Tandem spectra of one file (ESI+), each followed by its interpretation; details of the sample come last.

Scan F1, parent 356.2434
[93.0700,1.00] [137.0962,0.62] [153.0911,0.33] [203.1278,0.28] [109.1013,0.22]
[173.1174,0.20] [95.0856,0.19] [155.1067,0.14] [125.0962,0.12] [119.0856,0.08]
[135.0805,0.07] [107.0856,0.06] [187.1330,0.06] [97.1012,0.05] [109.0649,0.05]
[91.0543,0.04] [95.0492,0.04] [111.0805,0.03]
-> Ion formula C19H34NO5+; adduct and structure open. Elutes at 10.0 min.
Annotated peaks: 91.0543 C7H7+; 93.0700 C7H9+; 95.0492 C6H7O+; 95.0856 C7H11+; 97.1012 C7H13+; 107.0856 C8H11+; 109.0649 C7H9O+; 109.1013 C8H13+; 119.0856 C9H11+; 125.0962 C8H13O+; 137.0962 C9H13O+; 155.1067 C9H15O2+; 173.1174 C9H17O3+; 187.1330 C10H19O3+; 203.1278 C10H19O4+

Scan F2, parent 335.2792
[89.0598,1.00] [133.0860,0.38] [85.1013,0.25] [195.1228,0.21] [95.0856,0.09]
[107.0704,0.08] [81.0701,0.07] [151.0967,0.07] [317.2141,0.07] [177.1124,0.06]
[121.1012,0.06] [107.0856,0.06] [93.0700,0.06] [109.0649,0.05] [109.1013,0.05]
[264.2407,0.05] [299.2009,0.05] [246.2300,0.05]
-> Likely formula C18H38O5 ([M+H]+, ion C18H39O5+). Elutes at 10.5 min.
Annotated peaks: 81.0701 C6H9+; 85.1013 C6H13+; 93.0700 C7H9+; 95.0856 C7H11+; 107.0704 C4H11O3+; 107.0856 C8H11+; 109.0649 C7H9O+; 109.1013 C8H13+; 151.0967 C6H15O4+; 195.1228 C8H19O5+
Possible structures for C18H38O5 [M+H]+ (probability): 2-[2-[2-(2-decoxyethoxy)ethoxy]ethoxy]ethanol, CCCCCCCCCCOCCOCCOCCOCCO (0.30); 2-[2-[2-[2-(3-methylnonoxy)ethoxy]ethoxy]ethoxy]ethanol, CCCCCCC(C)CCOCCOCCOCCOCCO (0.07); 2-[2-[2-[2-(8-methylnonoxy)ethoxy]ethoxy]ethoxy]ethanol, CC(C)CCCCCCCOCCOCCOCCOCCO (0.06); 2-[2-[2-[2-(7-methylnonoxy)ethoxy]ethoxy]ethoxy]ethanol, CCC(C)CCCCCCOCCOCCOCCOCCO (0.03); not listed (0.54)

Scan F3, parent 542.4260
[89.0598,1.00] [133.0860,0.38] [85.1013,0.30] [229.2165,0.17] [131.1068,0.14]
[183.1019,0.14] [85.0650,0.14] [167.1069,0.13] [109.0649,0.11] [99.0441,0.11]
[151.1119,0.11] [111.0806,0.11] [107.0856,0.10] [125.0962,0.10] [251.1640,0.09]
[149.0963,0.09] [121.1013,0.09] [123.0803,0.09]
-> Likely formula C27H56O9 ([M+NH4]+, ion C27H60NO9+). Class: Organooxygen compounds. Elutes at 10.6 min.
Annotated peaks: 85.0650 C5H9O+; 85.1013 C6H13+; 89.0598 C4H9O2+; 99.0441 C5H7O2+; 107.0856 C8H11+; 109.0649 C7H9O+; 111.0806 C7H11O+; 125.0962 C8H13O+; 131.1068 C7H15O2+; 151.1119 C10H15O+; 167.1069 C10H15O2+; 183.1019 C10H15O3+; 229.2165 C14H29O2+; 251.1640 C15H23O3+

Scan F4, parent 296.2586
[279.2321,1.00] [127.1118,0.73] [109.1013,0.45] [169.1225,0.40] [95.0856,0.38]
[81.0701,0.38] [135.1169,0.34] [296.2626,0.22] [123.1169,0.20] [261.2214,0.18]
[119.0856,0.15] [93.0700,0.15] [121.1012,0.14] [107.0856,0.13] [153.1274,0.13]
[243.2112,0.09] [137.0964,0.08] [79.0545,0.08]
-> Ion formula C18H34NO2+; adduct and structure open. Elutes at 10.3 min.
Annotated peaks: 79.0545 C6H7+; 81.0701 C6H9+; 93.0700 C7H9+; 95.0856 C7H11+; 107.0856 C8H11+; 109.1013 C8H13+; 119.0856 C9H11+; 123.1169 C9H15+; 127.1118 C8H15O+; 135.1169 C10H15+; 137.0964 C9H13O+; 153.1274 C10H17O+; 169.1225 C10H17O2+; 243.2112 C18H27+ (loss of 2 H2O + NH3); 261.2214 C18H29O+ (loss of H2O + NH3); 279.2321 C18H31O2+ (loss of NH3)

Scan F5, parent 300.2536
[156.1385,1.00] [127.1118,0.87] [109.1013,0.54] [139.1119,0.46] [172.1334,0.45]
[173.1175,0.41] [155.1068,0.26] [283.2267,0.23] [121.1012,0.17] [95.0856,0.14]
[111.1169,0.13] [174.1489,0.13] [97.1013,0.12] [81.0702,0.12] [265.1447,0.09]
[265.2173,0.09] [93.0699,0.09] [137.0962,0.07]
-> Ion formula C17H34NO3+; adduct and structure open. Elutes at 10.1 min.
Annotated peaks: 81.0702 C6H9+; 93.0699 C7H9+; 95.0856 C7H11+; 97.1013 C7H13+; 109.1013 C8H13+; 111.1169 C8H15+; 127.1118 C8H15O+; 137.0962 C9H13O+; 139.1119 C9H15O+; 155.1068 C9H15O2+; 156.1385 C9H18NO+; 172.1334 C9H18NO2+; 173.1175 C9H17O3+; 174.1489 C9H20NO2+; 265.2173 C17H29O2+ (loss of H2O + NH3); 283.2267 C17H31O3+ (loss of NH3)

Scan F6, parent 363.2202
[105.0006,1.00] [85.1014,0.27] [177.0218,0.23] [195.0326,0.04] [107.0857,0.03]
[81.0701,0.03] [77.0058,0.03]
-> Likely formula C18H34O5S ([M+H]+, ion C18H35O5S+). Elutes at 10.5 min.
Annotated peaks: 85.1014 C6H13+; 105.0006 C3H5O2S+; 177.0218 C6H9O4S+
Possible structures for C18H34O5S [M+H]+ (probability): CCCCCCCCCCCCOC(=O)CCS(=O)CCC(=O)O (in silico) (0.12); not listed (0.88)

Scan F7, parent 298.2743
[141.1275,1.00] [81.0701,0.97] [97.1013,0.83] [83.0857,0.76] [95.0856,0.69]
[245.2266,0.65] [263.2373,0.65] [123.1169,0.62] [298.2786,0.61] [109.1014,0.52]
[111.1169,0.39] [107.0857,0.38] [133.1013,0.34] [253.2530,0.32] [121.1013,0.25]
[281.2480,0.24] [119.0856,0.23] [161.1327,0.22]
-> Ion formula C18H36NO2+; adduct and structure open. Class: Fatty Acyls. Elutes at 10.5 min.
Annotated peaks: 81.0701 C6H9+; 83.0857 C6H11+; 95.0856 C7H11+; 97.1013 C7H13+; 107.0857 C8H11+; 109.1014 C8H13+; 111.1169 C8H15+; 119.0856 C9H11+; 123.1169 C9H15+; 141.1275 C9H17O+; 161.1327 C12H17+; 245.2266 C18H29+ (loss of 2 H2O + NH3); 253.2530 C17H33O+ (loss of CH3NO); 263.2373 C18H31O+ (loss of H2O + NH3); 281.2480 C18H33O2+ (loss of NH3)

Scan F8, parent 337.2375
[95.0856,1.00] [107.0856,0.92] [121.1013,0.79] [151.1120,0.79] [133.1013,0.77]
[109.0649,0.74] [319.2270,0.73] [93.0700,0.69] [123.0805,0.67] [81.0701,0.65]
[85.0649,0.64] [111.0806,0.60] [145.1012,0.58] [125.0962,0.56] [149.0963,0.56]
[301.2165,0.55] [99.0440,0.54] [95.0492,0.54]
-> Ion formula C20H33O4+; adduct and structure open. Elutes at 10.2 min.
Annotated peaks: 81.0701 C6H9+; 85.0649 C5H9O+; 93.0700 C7H9+; 95.0492 C6H7O+; 95.0856 C7H11+; 99.0440 C5H7O2+; 107.0856 C8H11+; 109.0649 C7H9O+; 111.0806 C7H11O+; 125.0962 C8H13O+; 145.1012 C11H13+; 151.1120 C10H15O+; 301.2165 C20H29O2+ (loss of 2 H2O); 319.2270 C20H31O3+ (loss of H2O)

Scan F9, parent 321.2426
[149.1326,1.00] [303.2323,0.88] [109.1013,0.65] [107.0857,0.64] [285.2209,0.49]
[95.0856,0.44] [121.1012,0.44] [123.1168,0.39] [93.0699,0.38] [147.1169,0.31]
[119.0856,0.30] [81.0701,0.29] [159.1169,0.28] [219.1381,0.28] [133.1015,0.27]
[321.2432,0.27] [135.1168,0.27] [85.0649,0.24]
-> Likely formula C20H32O3 ([M+H]+, ion C20H33O3+). Elutes at 10.3 min.
Annotated peaks: 81.0701 C6H9+; 85.0649 C5H9O+; 93.0699 C7H9+; 95.0856 C7H11+; 107.0857 C8H11+; 109.1013 C8H13+; 119.0856 C9H11+; 123.1168 C9H15+; 135.1168 C10H15+; 147.1169 C11H15+; 149.1326 C11H17+; 159.1169 C12H15+; 219.1381 C14H19O2+; 285.2209 C20H29O+ (loss of 2 H2O); 303.2323 C20H31O2+ (loss of H2O); 321.2432 precursor

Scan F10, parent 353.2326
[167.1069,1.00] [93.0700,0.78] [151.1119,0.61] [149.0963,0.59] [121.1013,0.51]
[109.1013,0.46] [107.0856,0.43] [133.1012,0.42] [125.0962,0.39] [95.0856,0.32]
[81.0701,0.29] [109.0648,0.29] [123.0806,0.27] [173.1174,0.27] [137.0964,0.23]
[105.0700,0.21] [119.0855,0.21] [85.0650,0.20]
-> Likely formula C20H32O5 ([M+H]+, ion C20H33O5+). Elutes at 10.3 min.
Annotated peaks: 81.0701 C6H9+; 85.0650 C5H9O+; 93.0700 C7H9+; 95.0856 C7H11+; 105.0700 C8H9+; 107.0856 C8H11+; 109.0648 C7H9O+; 109.1013 C8H13+; 119.0855 C9H11+; 125.0962 C8H13O+; 137.0964 C9H13O+; 151.1119 C10H15O+; 167.1069 C10H15O2+; 173.1174 C9H17O3+

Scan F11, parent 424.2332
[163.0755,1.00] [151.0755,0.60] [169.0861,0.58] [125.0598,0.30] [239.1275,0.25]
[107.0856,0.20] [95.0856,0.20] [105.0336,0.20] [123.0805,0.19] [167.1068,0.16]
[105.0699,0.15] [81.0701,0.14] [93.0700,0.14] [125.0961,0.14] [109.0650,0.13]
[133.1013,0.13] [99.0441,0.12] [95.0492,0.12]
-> Likely formula C22H30O7 ([M+NH4]+, ion C22H34NO7+). Elutes at 10.0 min.
Annotated peaks: 81.0701 C6H9+; 93.0700 C7H9+; 95.0492 C6H7O+; 95.0856 C7H11+; 99.0441 C5H7O2+; 105.0336 C7H5O+; 105.0699 C8H9+; 107.0856 C8H11+; 109.0650 C7H9O+; 125.0961 C8H13O+; 151.0755 C9H11O2+; 163.0755 C10H11O2+; 167.1068 C10H15O2+; 169.0861 C9H13O3+; 239.1275 C13H19O4+

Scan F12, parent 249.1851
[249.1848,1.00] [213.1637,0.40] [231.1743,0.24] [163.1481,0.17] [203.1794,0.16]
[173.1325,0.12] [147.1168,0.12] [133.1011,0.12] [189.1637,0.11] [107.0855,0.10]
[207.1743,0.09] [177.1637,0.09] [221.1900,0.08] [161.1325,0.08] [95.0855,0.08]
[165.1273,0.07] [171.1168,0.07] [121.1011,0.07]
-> Ion formula C16H25O2+; adduct and structure open. Elutes at 10.0 min.
Annotated peaks: 95.0855 C7H11+; 107.0855 C8H11+; 147.1168 C11H15+; 161.1325 C12H17+ (loss of C4H8O2); 163.1481 C12H19+ (loss of C4H6O2); 165.1273 C11H17O+ (loss of C5H8O); 171.1168 C13H15+ (loss of C3H10O2); 173.1325 C13H17+ (loss of C3H8O2); 177.1637 C13H21+ (loss of C3H4O2); 189.1637 C14H21+ (loss of C2H4O2); 203.1794 C15H23+ (loss of CH2O2); 207.1743 C14H23O+ (loss of C2H2O); 213.1637 C16H21+ (loss of 2 H2O); 221.1900 C15H25O+ (loss of CO); 231.1743 C16H23O+ (loss of H2O); 249.1848 precursor

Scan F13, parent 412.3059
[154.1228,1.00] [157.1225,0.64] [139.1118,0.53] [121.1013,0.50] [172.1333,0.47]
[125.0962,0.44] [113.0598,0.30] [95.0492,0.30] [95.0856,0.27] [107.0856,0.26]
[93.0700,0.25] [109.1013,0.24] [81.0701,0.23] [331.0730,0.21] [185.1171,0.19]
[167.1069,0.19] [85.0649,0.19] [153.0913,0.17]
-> Ion formula C23H42NO5+; adduct and structure open. Elutes at 10.1 min.
Annotated peaks: 81.0701 C6H9+; 85.0649 C5H9O+; 93.0700 C7H9+; 95.0492 C6H7O+; 95.0856 C7H11+; 107.0856 C8H11+; 109.1013 C8H13+; 113.0598 C6H9O2+; 125.0962 C8H13O+; 139.1118 C9H15O+; 154.1228 C9H16NO+; 157.1225 C9H17O2+; 167.1069 C10H15O2+; 172.1333 C9H18NO2+; 185.1171 C10H17O3+

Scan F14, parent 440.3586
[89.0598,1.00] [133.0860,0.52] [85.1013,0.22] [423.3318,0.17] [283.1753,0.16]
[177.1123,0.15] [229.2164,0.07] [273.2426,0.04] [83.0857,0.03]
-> Likely formula C22H46O7 ([M+NH4]+, ion C22H50NO7+). Elutes at 10.4 min.
Annotated peaks: 85.1013 C6H13+; 89.0598 C4H9O2+; 177.1123 C8H17O4+; 229.2164 C14H29O2+; 283.1753 C12H27O7+; 423.3318 C22H47O7+ (loss of NH3)
Possible structures for C22H46O7 [M+NH4]+ (probability): CCCCCCCCCCOCCOCCOCCOCCOCCOCCO (0.45); CC(C)CCCCCCCOCCOCCOCCOCCOCCOCCO (0.06); not listed (0.49)

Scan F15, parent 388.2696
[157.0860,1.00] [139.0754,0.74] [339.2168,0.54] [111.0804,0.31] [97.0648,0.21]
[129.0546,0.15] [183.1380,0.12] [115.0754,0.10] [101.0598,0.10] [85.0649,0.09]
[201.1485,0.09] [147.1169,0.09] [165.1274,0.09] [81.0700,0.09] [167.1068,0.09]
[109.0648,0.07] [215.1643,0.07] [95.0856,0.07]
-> Likely formula C20H34O6 ([M+NH4]+, ion C20H38NO6+). Elutes at 10.3 min.
Annotated peaks: 81.0700 C6H9+; 85.0649 C5H9O+; 95.0856 C7H11+; 97.0648 C6H9O+; 101.0598 C5H9O2+; 109.0648 C7H9O+; 111.0804 C7H11O+; 115.0754 C6H11O2+; 129.0546 C6H9O3+; 147.1169 C11H15+; 157.0860 C8H13O3+; 165.1274 C11H17O+; 167.1068 C10H15O2+; 183.1380 C11H19O2+; 201.1485 C11H21O3+; 215.1643 C12H23O3+; 339.2168 C19H31O5+ (loss of CH7NO)

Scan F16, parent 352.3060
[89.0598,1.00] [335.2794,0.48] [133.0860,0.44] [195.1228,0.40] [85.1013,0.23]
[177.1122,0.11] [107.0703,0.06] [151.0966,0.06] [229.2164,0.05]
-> Likely formula C18H38O5 ([M+NH4]+, ion C18H42NO5+). Class: Organooxygen compounds. Elutes at 10.4 min.
Annotated peaks: 85.1013 C6H13+; 107.0703 C4H11O3+; 151.0966 C6H15O4+; 195.1228 C8H19O5+; 335.2794 C18H39O5+ (loss of NH3)
Possible structures for C18H38O5 [M+NH4]+ (probability): 2-[2-[2-(2-decoxyethoxy)ethoxy]ethoxy]ethanol, CCCCCCCCCCOCCOCCOCCOCCO (0.37); 2-[2-[2-[2-(8-methylnonoxy)ethoxy]ethoxy]ethoxy]ethanol, CC(C)CCCCCCCOCCOCCOCCOCCO (0.05); not listed (0.58)

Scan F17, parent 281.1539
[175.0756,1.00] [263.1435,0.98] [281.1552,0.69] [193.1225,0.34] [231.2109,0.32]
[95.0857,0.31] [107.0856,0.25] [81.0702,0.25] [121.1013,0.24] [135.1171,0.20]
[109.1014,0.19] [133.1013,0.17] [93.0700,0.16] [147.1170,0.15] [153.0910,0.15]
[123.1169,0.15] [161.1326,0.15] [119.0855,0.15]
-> Ion formula C19H21O2+; adduct and structure open. Elutes at 10.4 min.
Annotated peaks: 81.0702 C6H9+; 93.0700 C7H9+; 95.0857 C7H11+; 107.0856 C8H11+; 109.1014 C8H13+; 119.0855 C9H11+; 123.1169 C9H15+; 135.1171 C10H15+; 147.1170 C11H15+; 161.1326 C12H17+; 175.0756 C11H11O2+; 193.1225 C12H17O2+ (loss of C7H4); 263.1435 C19H19O+ (loss of H2O); 281.1552 precursor

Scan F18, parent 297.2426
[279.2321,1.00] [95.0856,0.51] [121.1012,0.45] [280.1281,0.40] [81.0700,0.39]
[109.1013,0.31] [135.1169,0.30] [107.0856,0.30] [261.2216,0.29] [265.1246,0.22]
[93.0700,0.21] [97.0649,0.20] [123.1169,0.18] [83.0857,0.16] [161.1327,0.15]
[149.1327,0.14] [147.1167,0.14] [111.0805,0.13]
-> Ion formula C18H33O3+; adduct and structure open. Elutes at 10.6 min.
Annotated peaks: 81.0700 C6H9+; 83.0857 C6H11+; 93.0700 C7H9+; 95.0856 C7H11+; 97.0649 C6H9O+; 107.0856 C8H11+; 109.1013 C8H13+; 111.0805 C7H11O+; 123.1169 C9H15+; 135.1169 C10H15+; 147.1167 C11H15+; 149.1327 C11H17+; 161.1327 C12H17+; 261.2216 C18H29O+ (loss of 2 H2O); 279.2321 C18H31O2+ (loss of H2O)

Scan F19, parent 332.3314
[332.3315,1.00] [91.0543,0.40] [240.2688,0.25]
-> Benzyl-dimethyl-tetradecylammonium, CCCCCCCCCCCCCC[N+](C)(C)Cc1ccccc1 or a close isomer (C23H42N, [M]+). Elutes at 10.2 min.
Annotated peaks: 91.0543 C7H7+; 240.2688 C16H34N+ (loss of C7H8); 332.3315 precursor
Possible structures for C23H42N [M]+ (probability): Benzyl-dimethyl-tetradecylammonium, CCCCCCCCCCCCCC[N+](C)(C)Cc1ccccc1 (0.98); not listed (0.02)

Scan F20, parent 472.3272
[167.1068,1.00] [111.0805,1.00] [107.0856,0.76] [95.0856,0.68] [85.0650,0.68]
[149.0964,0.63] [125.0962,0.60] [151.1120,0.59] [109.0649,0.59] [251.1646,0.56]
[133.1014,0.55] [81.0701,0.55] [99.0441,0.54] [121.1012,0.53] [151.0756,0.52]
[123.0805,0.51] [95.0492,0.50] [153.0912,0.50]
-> Tentative composition C25H46NO7+. Elutes at 10.6 min.
Annotated peaks: 81.0701 C6H9+; 85.0650 C5H9O+; 95.0492 C6H7O+; 95.0856 C7H11+; 99.0441 C5H7O2+; 107.0856 C8H11+; 109.0649 C7H9O+; 111.0805 C7H11O+; 125.0962 C8H13O+; 151.0756 C9H11O2+; 151.1120 C10H15O+; 167.1068 C10H15O2+; 251.1646 C15H23O3+

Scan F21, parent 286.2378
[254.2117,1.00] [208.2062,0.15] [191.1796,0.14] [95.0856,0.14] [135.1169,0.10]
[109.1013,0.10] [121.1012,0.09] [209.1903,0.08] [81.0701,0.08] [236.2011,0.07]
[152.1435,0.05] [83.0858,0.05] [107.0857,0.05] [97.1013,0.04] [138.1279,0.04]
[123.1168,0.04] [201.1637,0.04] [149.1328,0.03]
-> Ion formula C16H32NO3+; adduct and structure open. Elutes at 10.0 min.
Annotated peaks: 81.0701 C6H9+; 83.0858 C6H11+; 95.0856 C7H11+; 97.1013 C7H13+; 107.0857 C8H11+; 109.1013 C8H13+; 135.1169 C10H15+; 138.1279 C9H16N+; 152.1435 C10H18N+; 191.1796 C14H23+ (loss of C2H9NO3); 208.2062 C14H26N+ (loss of C2H6O3); 209.1903 C14H25O+ (loss of C2H7NO2); 236.2011 C15H26NO+ (loss of CH6O2); 254.2117 C15H28NO2+ (loss of CH4O)

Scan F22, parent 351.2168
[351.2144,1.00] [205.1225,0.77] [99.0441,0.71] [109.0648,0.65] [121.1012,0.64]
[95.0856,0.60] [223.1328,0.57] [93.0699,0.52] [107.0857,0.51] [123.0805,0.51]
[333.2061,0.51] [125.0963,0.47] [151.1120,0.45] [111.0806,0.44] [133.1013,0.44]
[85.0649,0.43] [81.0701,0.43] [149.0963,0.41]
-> Not annotated. Elutes at 10.1 min.

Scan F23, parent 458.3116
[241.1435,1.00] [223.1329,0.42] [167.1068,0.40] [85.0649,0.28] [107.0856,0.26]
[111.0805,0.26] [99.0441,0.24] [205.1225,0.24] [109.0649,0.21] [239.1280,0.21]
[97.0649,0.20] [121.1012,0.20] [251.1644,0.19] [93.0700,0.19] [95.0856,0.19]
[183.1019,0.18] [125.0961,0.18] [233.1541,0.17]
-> Likely formula C24H40O7 ([M+NH4]+, ion C24H44NO7+). Elutes at 10.1 min.
Annotated peaks: 85.0649 C5H9O+; 93.0700 C7H9+; 95.0856 C7H11+; 97.0649 C6H9O+; 99.0441 C5H7O2+; 107.0856 C8H11+; 109.0649 C7H9O+; 111.0805 C7H11O+; 125.0961 C8H13O+; 167.1068 C10H15O2+; 183.1019 C10H15O3+; 205.1225 C13H17O2+; 223.1329 C13H19O3+; 233.1541 C15H21O2+; 239.1280 C13H19O4+; 241.1435 C13H21O4+; 251.1644 C15H23O3+

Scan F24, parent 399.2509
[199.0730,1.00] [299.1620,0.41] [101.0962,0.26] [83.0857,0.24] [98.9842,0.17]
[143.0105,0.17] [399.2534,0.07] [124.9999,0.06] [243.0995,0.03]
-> Tri(butoxyethyl)phosphate, C18H39O7P, [M+H]+, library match (level 2). SMILES CCCCOCCOP(=O)(OCCOCCCC)OCCOCCCC. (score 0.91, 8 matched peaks). Elutes at 10.5 min.
Annotated peaks: 83.0857 C6H11+; 98.9842 H4O4P+; 101.0962 C6H13O+ from *CCOCCCC; 124.9999 C2H6O4P+; 143.0105 C2H8O5P+; 199.0730 C6H16O5P+; 243.0995 C8H20O6P+; 299.1620 C12H28O6P+ from *OP(=O)(OCCOCCCC)OCCOCCCC; 399.2534 precursor

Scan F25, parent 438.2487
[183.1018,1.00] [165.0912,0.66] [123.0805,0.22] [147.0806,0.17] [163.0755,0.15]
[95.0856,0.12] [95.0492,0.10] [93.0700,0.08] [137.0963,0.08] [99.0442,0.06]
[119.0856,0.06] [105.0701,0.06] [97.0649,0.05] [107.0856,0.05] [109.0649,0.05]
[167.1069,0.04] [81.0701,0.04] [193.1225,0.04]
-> Likely formula C23H32O7 ([M+NH4]+, ion C23H36NO7+). Elutes at 10.1 min.
Annotated peaks: 81.0701 C6H9+; 93.0700 C7H9+; 95.0492 C6H7O+; 95.0856 C7H11+; 97.0649 C6H9O+; 99.0442 C5H7O2+; 105.0701 C8H9+; 107.0856 C8H11+; 109.0649 C7H9O+; 119.0856 C9H11+; 137.0963 C9H13O+; 147.0806 C10H11O+; 163.0755 C10H11O2+; 167.1069 C10H15O2+; 183.1018 C10H15O3+; 193.1225 C12H17O2+

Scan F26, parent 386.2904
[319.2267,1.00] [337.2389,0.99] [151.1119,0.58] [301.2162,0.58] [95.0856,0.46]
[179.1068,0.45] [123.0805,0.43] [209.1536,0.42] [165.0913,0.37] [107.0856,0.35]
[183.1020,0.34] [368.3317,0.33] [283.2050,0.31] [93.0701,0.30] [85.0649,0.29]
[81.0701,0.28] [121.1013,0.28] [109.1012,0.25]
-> Likely formula C21H36O5 ([M+NH4]+, ion C21H40NO5+). Elutes at 10.2 min.
Annotated peaks: 81.0701 C6H9+; 85.0649 C5H9O+; 93.0701 C7H9+; 95.0856 C7H11+; 107.0856 C8H11+; 109.1012 C8H13+; 151.1119 C10H15O+; 179.1068 C11H15O2+; 183.1020 C10H15O3+; 209.1536 C13H21O2+; 283.2050 C20H27O+; 301.2162 C20H29O2+ (loss of CH11NO3); 319.2267 C20H31O3+ (loss of CH9NO2); 337.2389 C20H33O4+ (loss of CH7NO)

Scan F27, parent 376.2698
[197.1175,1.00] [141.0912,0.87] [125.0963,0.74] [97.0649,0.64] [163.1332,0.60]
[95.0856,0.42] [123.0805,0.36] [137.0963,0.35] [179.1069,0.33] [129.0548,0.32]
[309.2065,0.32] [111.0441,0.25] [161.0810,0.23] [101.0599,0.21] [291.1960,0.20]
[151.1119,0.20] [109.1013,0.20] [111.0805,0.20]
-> Likely formula C19H34O6 ([M+NH4]+, ion C19H38NO6+). Elutes at 10.3 min.
Annotated peaks: 95.0856 C7H11+; 97.0649 C6H9O+; 101.0599 C5H9O2+; 109.1013 C8H13+; 111.0441 C6H7O2+; 111.0805 C7H11O+; 125.0963 C8H13O+; 129.0548 C6H9O3+; 137.0963 C9H13O+; 141.0912 C8H13O2+; 151.1119 C10H15O+; 161.0810 C7H13O4+; 163.1332 C8H19O3+; 179.1069 C11H15O2+; 197.1175 C11H17O3+; 291.1960 C18H27O3+ (loss of CH11NO3); 309.2065 C18H29O4+ (loss of CH9NO2)

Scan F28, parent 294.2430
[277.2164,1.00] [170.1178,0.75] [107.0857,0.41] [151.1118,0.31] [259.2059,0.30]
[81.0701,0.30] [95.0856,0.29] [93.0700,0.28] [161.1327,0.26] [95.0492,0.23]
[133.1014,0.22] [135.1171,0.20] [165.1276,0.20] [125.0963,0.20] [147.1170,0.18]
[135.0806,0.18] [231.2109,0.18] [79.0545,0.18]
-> Ion formula C18H32NO2+; adduct and structure open. Elutes at 10.2 min.
Annotated peaks: 79.0545 C6H7+; 81.0701 C6H9+; 93.0700 C7H9+; 95.0492 C6H7O+; 95.0856 C7H11+; 107.0857 C8H11+; 125.0963 C8H13O+; 135.1171 C10H15+; 147.1170 C11H15+; 151.1118 C10H15O+; 161.1327 C12H17+; 165.1276 C11H17O+; 170.1178 C9H16NO2+; 231.2109 C17H27+ (loss of CH5NO2); 259.2059 C18H27O+ (loss of H2O + NH3); 277.2164 C18H29O2+ (loss of NH3)

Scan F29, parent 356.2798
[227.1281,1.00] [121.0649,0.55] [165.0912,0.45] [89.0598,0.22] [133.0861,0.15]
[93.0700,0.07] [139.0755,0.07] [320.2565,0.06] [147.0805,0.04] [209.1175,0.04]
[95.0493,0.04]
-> Ion formula C20H38NO4+; adduct and structure open. Class: Benzene and substituted derivatives. Elutes at 10.5 min.
Annotated peaks: 93.0700 C7H9+; 121.0649 C8H9O+; 147.0805 C10H11O+; 227.1281 C12H19O4+

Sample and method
Source given for the study: environmental samples
Acquired on: Q Exactive
Study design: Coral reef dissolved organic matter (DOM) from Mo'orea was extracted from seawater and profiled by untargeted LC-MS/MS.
Material: seawater DOM (PPL extract)
Method: Q Exactive LC-MS/MS, PPL extract
Setting: coral reef, Mo'orea
Project: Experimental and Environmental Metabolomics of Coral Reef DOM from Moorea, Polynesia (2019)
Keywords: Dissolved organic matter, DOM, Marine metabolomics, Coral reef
